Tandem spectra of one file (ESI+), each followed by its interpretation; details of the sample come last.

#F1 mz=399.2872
81.070 <100> = C6H9+
381.279 <99> = C26H37O2+ loss of H2O
109.101 <91> = C8H13+
159.117 <83> = C12H15+
95.086 <81> = C7H11+
161.133 <78> = C12H17+
107.086 <68> = C8H11+
147.117 <60> = C11H15+
145.101 <59> = C11H13+
133.101 <57> = C10H13+
93.070 <55> = C7H9+
381.317 <54>
121.101 <52> = C9H13+
173.133 <52> = C13H17+
213.164 <48> = C16H21+
119.086 <45> = C9H11+
105.070 <42> = C8H9+
255.211 <40> = C19H27+
135.117 <39> = C10H15+
69.070 <38> = C5H9+
187.149 <35> = C14H19+
149.133 <34> = C11H17+
171.117 <34> = C13H15+
185.133 <33> = C14H17+
83.086 <33> = C6H11+
157.102 <32> = C12H13+
175.149 <31> = C13H19+
382.279 <29>
ID: Ion formula C26H39O3+; adduct and structure open. Confidence 0.95. Retention 260 s.

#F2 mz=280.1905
149.096 <100> = C10H13O+
245.154 <36> = C16H21O2+ loss of H2O + NH3
150.100 <11>
127.075 <9> = C7H11O2+
246.157 <8>
137.096 <6> = C9H13O+
263.164 <5> = C16H23O3+ loss of NH3
81.070 <4> = C6H9+
201.128 <4>
95.086 <3>
67.055 <2>
149.024 <2>
85.065 <2>
ID: Ion formula C16H26NO3+; adduct and structure open. Confidence 1.00. Retention 261 s.

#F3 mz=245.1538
245.154 <100> = C16H21O2+ (precursor)
201.127 <75> = C14H17O+ loss of C2H4O
149.096 <62> = C10H13O+ loss of C6H8O
203.143 <32> = C14H19O+ loss of C2H2O
227.143 <28> = C16H19O+ loss of H2O
202.131 <11>
150.100 <8>
189.127 <7> = C13H17O+ loss of C3H4O
81.070 <7> = C6H9+
228.146 <6>
113.964 <6>
204.147 <4>
212.120 <4>
175.112 <3> = C12H15O+ loss of C4H6O
187.112 <3>
188.119 <3>
131.974 <2>
217.159 <2>
165.092 <2>
235.115 <2>
181.034 <2>
199.148 <2>
69.070 <2>
121.101 <2>
107.085 <2>
157.102 <2>
93.070 <2>
95.086 <2>
ID: Ion formula C16H21O2+; adduct and structure open. Confidence 1.00. Retention 261 s.

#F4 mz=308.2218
81.070 <100> = C6H9+
95.086 <95> = C7H11+
107.086 <72> = C8H11+
93.070 <70> = C7H9+
109.101 <59> = C8H13+
69.070 <58> = C5H9+
145.101 <52> = C11H13+
291.195 <52> = C18H27O3+ loss of NH3
121.101 <50> = C9H13+
147.117 <45> = C11H15+
123.080 <44> = C8H11O+
119.085 <44> = C9H11+
105.070 <43> = C8H9+
135.117 <37> = C10H15+
113.964 <37>
289.179 <36>
67.055 <35> = C5H7+
83.086 <35> = C6H11+
57.070 <34> = C4H9+
149.096 <33> = C10H13O+
133.101 <33> = C10H13+
273.185 <31> = C18H25O2+ loss of H2O + NH3
99.081 <30> = C6H11O+
131.086 <30> = C10H11+
157.102 <30> = C12H13+
71.086 <28> = C5H11+
161.096 <27> = C11H13O+
95.049 <27> = C6H7O+
ID: Tentative composition C18H30NO3+. Confidence 0.81. Retention 262 s.

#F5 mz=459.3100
441.298 <100> = C28H41O4+ loss of H2O
109.101 <77> = C8H13+
423.288 <76> = C28H39O3+ loss of 2 H2O
107.086 <65> = C8H11+
95.086 <60> = C7H11+
81.070 <53> = C6H9+
159.117 <51> = C12H15+
97.101 <50> = C7H13+
297.185 <43> = C20H25O2+
149.096 <43> = C10H13O+
121.101 <39> = C9H13+
145.101 <39> = C11H13+
395.295 <34> = C27H39O2+ loss of CH2O2 + H2O
299.200 <33> = C20H27O2+
315.196 <32> = C20H27O3+
413.306 <31> = C27H41O3+ loss of CH2O2
135.117 <31> = C10H15+
442.301 <30>
173.096 <30> = C12H13O+
405.278 <30> = C28H37O2+ loss of 3 H2O
253.195 <29> = C19H25+
119.086 <29> = C9H11+
275.164 <27> = C17H23O3+
147.117 <27> = C11H15+
197.132 <26> = C15H17+
69.070 <26> = C5H9+
93.070 <26> = C7H9+
123.117 <26> = C9H15+
ID: Ion formula C28H43O5+; adduct and structure open. Confidence 0.98. Retention 263 s.

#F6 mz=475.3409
475.340 <100> = C27H48NaO5+ (precursor)
149.096 <37> = C10H13O+
95.086 <29> = C7H11+
109.101 <29> = C8H13+
81.070 <28> = C6H9+
107.086 <24> = C8H11+
121.101 <23> = C9H13+
123.117 <20> = C9H15+
147.117 <19> = C11H15+
159.117 <18> = C12H15+
69.070 <17> = C5H9+
135.117 <17> = C10H15+
93.070 <16> = C7H9+
133.101 <15> = C10H13+
439.325 <13>
161.133 <13> = C12H17+
85.065 <13> = C5H9O+
119.086 <12> = C9H11+
145.101 <11> = C11H13+
149.133 <11> = C11H17+
173.132 <10> = C13H17+
157.102 <9> = C12H13+
105.070 <9> = C8H9+
125.096 <8> = C8H13O+
67.055 <8> = C5H7+
187.148 <8> = C14H19+
201.163 <8> = C15H21+
189.127 <8> = C13H17O+
ID: Ion formula C27H48NaO5+; adduct and structure open. Class: Steroids and steroid derivatives. Another ion of the same compound would help confirm this. Confidence 0.94. Retention 265 s.

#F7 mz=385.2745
367.263 <100> = C25H35O2+ loss of H2O
385.274 <85> = C25H37O3+ (precursor)
173.133 <49> = C13H17+
171.117 <41> = C13H15+
368.267 <35>
303.195 <30>
95.086 <30> = C7H11+
145.101 <25> = C11H13+
266.203 <25> = C20H26+•
81.070 <25>
157.101 <24> = C12H13+
159.117 <23> = C12H15+
285.185 <23> = C19H25O2+
121.101 <23> = C9H13+
287.200 <22>
109.101 <21> = C8H13+
107.086 <20> = C8H11+
211.148 <19> = C16H19+
225.164 <19> = C17H21+
197.133 <18> = C15H17+
185.133 <17> = C14H17+
133.101 <17> = C10H13+
199.148 <16> = C15H19+
135.117 <16> = C10H15+
93.070 <15>
147.117 <15> = C11H15+
119.086 <14> = C9H11+
315.195 <14>
ID: Level 3: related to the [M+H-H2O]+ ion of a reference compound, CC(C=CC(=O)O)C1CCC2C3C(O)CC4CC(O)CCC4(C)C3CCC12C, with +C (+12.0000 Da). (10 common, 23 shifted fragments) Ion formula C25H37O3+. The link is tentative. Retention 265 s.

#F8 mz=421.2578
339.232 <100> = C23H31O2+ loss of CH6O4
357.243 <64> = C23H33O3+ loss of CH2O2 + H2O
95.086 <61> = C7H11+
340.236 <27>
321.221 <18> = C23H29O+
199.148 <18> = C15H19+
358.246 <16>
404.283 <16>
107.049 <15> = C7H7O+
81.070 <14> = C6H9+
201.164 <14> = C15H21+
139.075 <13> = C8H11O2+
93.070 <13> = C7H9+
107.085 <12> = C8H11+
375.254 <11> = C23H35O4+ loss of CH2O2
109.101 <11> = C8H13+
403.247 <10> = C24H35O5+ loss of H2O
421.259 <10> = C24H37O6+ (precursor)
121.101 <10> = C9H13+
159.117 <10> = C12H15+
145.101 <9> = C11H13+
293.226 <8> = C22H29+
133.065 <8> = C9H9O+
135.117 <7> = C10H15+
168.102 <7>
133.101 <7> = C10H13+
245.153 <7> = C16H21O2+
157.101 <7> = C12H13+
ID: Ion formula C24H37O6+; adduct and structure open. Confidence 1.00. Retention 265 s.

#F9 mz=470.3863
399.326 <100> = C27H43O2+ loss of H9NO3
381.316 <81> = C27H41O+ loss of H11NO4
109.101 <43> = C8H13+
95.086 <35> = C7H11+
400.329 <32>
81.070 <32> = C6H9+
382.319 <29>
417.337 <29> = C27H45O3+ loss of 2 H2O + NH3
121.101 <29> = C9H13+
107.086 <28> = C8H11+
363.305 <25>
159.117 <24> = C12H15+
145.101 <22> = C11H13+
119.086 <22> = C9H11+
147.117 <21> = C11H15+
135.117 <20> = C10H15+
123.117 <18> = C9H15+
133.101 <17> = C10H13+
69.070 <17> = C5H9+
161.133 <17> = C12H17+
93.070 <16> = C7H9+
105.070 <15> = C8H9+
173.132 <14> = C13H17+
213.164 <13> = C16H21+
149.133 <12> = C11H17+
255.211 <12> = C19H27+
187.148 <12> = C14H19+
175.148 <12> = C13H19+
ID: Likely formula C27H48O5 ([M+NH4]+, ion C27H52NO5+). Confidence 0.97. Retention 266 s.
Possible structures for C27H48O5 [M+NH4]+ (probability): 5beta-Bufol, CC(CCCC(C)(O)CO)C1CCC2C3C(O)CC4CC(O)CCC4(C)C3CC(O)C12C 9%; 5alpha-cholestan-3beta,6alpha,8beta,15alpha,24S-triol, CC(C)C(O)CCC(C)C1CC(O)C2C1(C)CCC1C3(C)CCC(O)CC3C(O)CC12O 6%; not listed 85%

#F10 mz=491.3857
100.076 <100> = C5H10NO+
455.363 <85> = C29H47N2O2+ loss of 2 H2O
117.102 <76> = C5H13N2O+
473.374 <37> = C29H49N2O3+ loss of H2O
456.367 <29>
109.101 <17> = C8H13+
99.092 <16> = C5H11N2+
81.070 <14> = C6H9+
95.086 <14> = C7H11+
107.085 <14> = C8H11+
449.222 <11>
121.101 <11> = C9H13+
85.065 <11> = C5H9O+
135.117 <11> = C10H15+
474.378 <11>
119.085 <10> = C9H11+
339.268 <10>
491.387 <10> = C29H51N2O4+ (precursor)
149.096 <9> = C10H13O+
147.117 <8> = C11H15+
123.117 <8> = C9H15+
69.070 <8> = C5H9+
159.117 <8> = C12H15+
133.101 <8> = C10H13+
93.070 <7> = C7H9+
145.101 <7> = C11H13+
161.132 <7> = C12H17+
149.133 <6> = C11H17+
ID: Ion formula C29H51N2O4+; adduct and structure open. Confidence 0.96. Retention 267 s.

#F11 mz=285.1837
109.101 <100> = C8H13+
203.106 <97> = C13H15O2+ loss of C6H10
285.184 <75> = C19H25O2+ (precursor)
131.085 <52> = C10H11+
157.101 <44> = C12H13+
239.179 <43> = C18H23+ loss of CH2O2
163.075 <40> = C10H11O2+
133.101 <33> = C10H13+
189.091 <30> = C12H13O2+ loss of C7H12
95.086 <27> = C7H11+
143.085 <25> = C11H11+
215.107 <25> = C14H15O2+ loss of C5H10
204.110 <16>
113.964 <16>
169.101 <12> = C13H13+
81.070 <11> = C6H9+
67.055 <10> = C5H7+
183.117 <10> = C14H15+
229.122 <10> = C15H17O2+ loss of C4H8
240.183 <10>
110.105 <9>
121.101 <7> = C9H13+
117.070 <7> = C9H9+
145.101 <6> = C11H13+
93.070 <6> = C7H9+
83.086 <6> = C6H11+
158.105 <6>
107.086 <6> = C8H11+
ID: Ion formula C19H25O2+; adduct and structure open. Confidence 1.00. Retention 272 s.

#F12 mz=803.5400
413.266 <100>
414.269 <26>
411.251 <10>
415.282 <9> = C24H40NaO4+
412.254 <8>
180.102 <6>
ID: Ion formula C48H76NaO8+; adduct and structure open. Confidence 1.00. Retention 275 s.

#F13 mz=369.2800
369.280 <100> = C25H37O2+ (precursor)
159.117 <50> = C12H15+
81.070 <41> = C6H9+
173.132 <39> = C13H17+
95.086 <39> = C7H11+
149.096 <35> = C10H13O+
161.133 <32> = C12H17+
133.101 <32> = C10H13+
107.086 <31> = C8H11+
145.101 <30> = C11H13+
147.117 <29> = C11H15+
93.070 <28> = C7H9+
121.101 <27> = C9H13+
105.070 <26> = C8H9+
109.101 <25> = C8H13+
119.086 <25> = C9H11+
135.117 <22> = C10H15+
287.200 <21> = C19H27O2+ loss of C6H10
199.148 <20> = C15H19+
115.076 <18> = C6H11O2+
124.087 <18>
175.148 <18> = C13H19+
97.101 <18> = C7H13+
213.164 <17> = C16H21+
55.055 <16> = C4H7+
131.086 <16> = C10H11+
157.101 <15> = C12H13+
185.133 <15> = C14H17+
ID: Ion formula C25H37O2+; adduct and structure open. Class: Steroids and steroid derivatives. Confidence 1.00. Retention 278 s.

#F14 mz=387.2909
369.279 <100> = C25H37O2+ loss of H2O
149.096 <54> = C10H13O+
159.117 <51> = C12H15+
161.133 <44> = C12H17+
147.117 <43> = C11H15+
173.132 <33> = C13H17+
145.101 <32> = C11H13+
370.283 <30>
95.086 <30> = C7H11+
81.070 <30> = C6H9+
121.101 <29> = C9H13+
387.290 <26> = C25H39O3+ (precursor)
119.086 <26> = C9H11+
133.101 <26> = C10H13+
135.117 <25> = C10H15+
109.101 <24> = C8H13+
107.086 <24> = C8H11+
115.075 <23> = C6H11O2+
105.070 <23> = C8H9+
337.252 <22> = C24H33O+ loss of CH6O2
369.208 <19>
93.070 <19> = C7H9+
199.148 <19> = C15H19+
163.112 <19> = C11H15O+
213.164 <19> = C16H21+
175.148 <19> = C13H19+
149.132 <18> = C11H17+
227.180 <16> = C17H23+
ID: Ion formula C25H39O3+; adduct and structure open. Confidence 1.00. Retention 278 s.

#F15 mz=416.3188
357.279 <100> = C24H37O2+ loss of C2H5NO
135.117 <44> = C10H15+
358.282 <28>
161.132 <24> = C12H17+
147.117 <24> = C11H15+
121.101 <20> = C9H13+
95.086 <19> = C7H11+
109.101 <18> = C8H13+
339.268 <17> = C24H35O+ loss of C2H7NO2
81.070 <16> = C6H9+
175.148 <14> = C13H19+
107.085 <13> = C8H11+
149.132 <13> = C11H17+
133.101 <13> = C10H13+
201.164 <9> = C15H21+
221.154 <9> = C14H21O2+
247.169 <8> = C16H23O2+
215.180 <8> = C16H23+
119.085 <8> = C9H11+
93.070 <8> = C7H9+
159.117 <8> = C12H15+
261.185 <7> = C17H25O2+
163.148 <7> = C12H19+
397.311 <7>
105.070 <7> = C8H9+
235.169 <7> = C15H23O2+
321.257 <7> = C24H33+ loss of C2H9NO3
189.164 <6> = C14H21+
ID: Ion formula C26H42NO3+; adduct and structure open. Class: Steroids and steroid derivatives. Confidence 0.96. Retention 283 s.

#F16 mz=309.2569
309.257 <100> = C23H33+ (precursor)
145.101 <47> = C11H13+
149.133 <17> = C11H17+
201.164 <9> = C15H21+
215.179 <9> = C16H23+ loss of C7H10
199.148 <8> = C15H19+
147.117 <7> = C11H15+
227.180 <7> = C17H23+ loss of C6H10
213.164 <6> = C16H21+ loss of C7H12
161.132 <6> = C12H17+
146.105 <6>
107.085 <5> = C8H11+
159.117 <5> = C12H15+
95.086 <5> = C7H11+
81.070 <5> = C6H9+
109.101 <4> = C8H13+
121.101 <3> = C9H13+
93.070 <3> = C7H9+
105.070 <3> = C8H9+
119.086 <3> = C9H11+
173.133 <2> = C13H17+
150.136 <2>
135.117 <2> = C10H15+
133.101 <2> = C10H13+
131.086 <2> = C10H11+
67.055 <2>
83.086 <2>
202.167 <2>
ID: Ion formula C23H33+; adduct and structure open. Possibly formed in the source. Confidence 0.92. Retention 285 s.

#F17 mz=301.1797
301.180 <100> = C19H25O3+ (precursor)
131.085 <52> = C10H11+
255.174 <42> = C18H23O+ loss of CH2O2
109.101 <41> = C8H13+
95.086 <11> = C7H11+
256.178 <9>
133.101 <7> = C10H13+
143.086 <7> = C11H11+
81.070 <6> = C6H9+
69.070 <6> = C5H9+
132.089 <6>
173.132 <5> = C13H17+
83.086 <5> = C6H11+
255.209 <5>
97.101 <4> = C7H13+
173.096 <4> = C12H13O+
133.065 <4> = C9H9O+
147.117 <4> = C11H15+
117.070 <4> = C9H9+
121.101 <4> = C9H13+
110.104 <4>
67.055 <3> = C5H7+
211.148 <3> = C16H19+ loss of C3H6O3
147.080 <3> = C10H11O+
123.117 <3> = C9H15+
159.117 <3> = C12H15+
135.117 <3> = C10H15+
254.198 <3>
ID: Likely formula C19H24O3 ([M+H]+, ion C19H25O3+). Confidence 0.96. Retention 286 s.
Possible structures for C19H24O3 [M+H]+ (probability): Angustanoic acid G, CC(=O)c1ccc2c(c1)CCC1C(C)(C(=O)O)CCCC21C 49%; not listed 51%

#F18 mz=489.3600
489.362 <100> = C30H49O5+ (precursor)
109.101 <67> = C8H13+
121.101 <54> = C9H13+
95.086 <53> = C7H11+
81.070 <49> = C6H9+
107.086 <42> = C8H11+
149.096 <39> = C10H13O+
135.117 <35> = C10H15+
159.117 <34> = C12H15+
93.070 <33> = C7H9+
119.086 <32> = C9H11+
133.101 <28> = C10H13+
123.117 <28> = C9H15+
147.117 <28> = C11H15+
69.070 <26> = C5H9+
165.091 <25> = C10H13O2+
125.096 <24> = C8H13O+
173.133 <22> = C13H17+
187.112 <22>
105.070 <21> = C8H9+
161.132 <20> = C12H17+
145.101 <20> = C11H13+
85.065 <19> = C5H9O+
175.148 <18> = C13H19+
218.103 <18>
131.086 <16> = C10H11+
149.132 <16> = C11H17+
201.164 <15> = C15H21+
ID: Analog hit: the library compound | CC(C(O)C=CC(C)(C)O)C1CCC2(C)C3C(=O)C=C4C(CCC(O)C4(C)C)C3(C)CCC12C | [M+H]+ | delta +15.9949 | +O. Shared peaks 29, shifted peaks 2. Ion C30H49O5+, neutral C30H48O5. The formula is firmer than the structure. Retention 288 s.

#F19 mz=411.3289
175.112 <100> = C12H15O+
411.333 <39>
357.271 <38>
109.101 <34> = C8H13+
135.080 <33> = C9H11O+
81.070 <30> = C6H9+
95.086 <28> = C7H11+
135.117 <22> = C10H15+
161.096 <20> = C11H13O+
375.281 <19>
107.085 <19> = C8H11+
69.070 <19> = C5H9+
189.127 <18> = C13H17O+
159.117 <16> = C12H15+
121.101 <16> = C9H13+
133.101 <15> = C10H13+
147.117 <15> = C11H15+
161.132 <15> = C12H17+
145.101 <14> = C11H13+
83.086 <14> = C6H11+
176.115 <14>
119.086 <14> = C9H11+
255.174 <13> = C18H23O+
123.117 <13> = C9H15+
149.133 <12> = C11H17+
259.169 <12> = C17H23O2+
173.133 <12> = C13H17+
273.185 <12> = C18H25O2+
ID: Ion formula C28H43O2+; adduct and structure open. Confidence 0.99. Retention 291 s.
Possible structures for C28H42O2 [M+H]+ (probability): beta-Tocotrienol, CC(C)=CCCC(C)=CCCC(C)=CCCC1(C)CCc2c(C)c(O)cc(C)c2O1 8%; gamma-Tocotrienol, CC(C)=CCCC(C)=CCCC(C)=CCCC1(C)CCc2cc(O)c(C)c(C)c2O1 7%; calicoferol D, CC(=CCC(C)C)C(C)C1CCC2C(CCc3cc(O)ccc3C)C(=O)CCC12C 4%; not listed 81%

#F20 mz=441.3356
149.096 <100> = C10H13O+
109.101 <21> = C8H13+
95.086 <19> = C7H11+
81.070 <16> = C6H9+
121.101 <12> = C9H13+
123.117 <11> = C9H15+
150.100 <11>
423.326 <11>
165.091 <11>
107.085 <10> = C8H11+
147.117 <9> = C11H15+
159.117 <9> = C12H15+
69.070 <8> = C5H9+
135.117 <8> = C10H15+
133.101 <8> = C10H13+
189.127 <8> = C13H17O+
93.070 <7> = C7H9+
161.133 <7> = C12H17+
145.101 <7> = C11H13+
441.339 <6> = C29H45O3+ (precursor)
119.086 <6> = C9H11+
149.132 <6> = C11H17+
173.133 <5> = C13H17+
105.070 <5> = C8H9+
85.065 <5> = C5H9O+
175.149 <4> = C13H19+
187.148 <4> = C14H19+
151.112 <4> = C10H15O+
ID: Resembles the [M+H-H2O]+ spectrum of Trametenolic acid (CC(C)=CCCC(C(=O)O)C1CCC2(C)C3=C(CCC12C)C1(C)CCC(O)C(C)(C)C1CC3, m/z 439.3571); the precursor differs by +O -CH2. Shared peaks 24, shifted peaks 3. Ion formula C29H45O3+. The link is tentative. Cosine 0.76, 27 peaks. Retention 292 s.

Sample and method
Sample origin: Rattus norvegicus
Instrument: Q Exactive
Material: feces
Study: ONR RatStudy
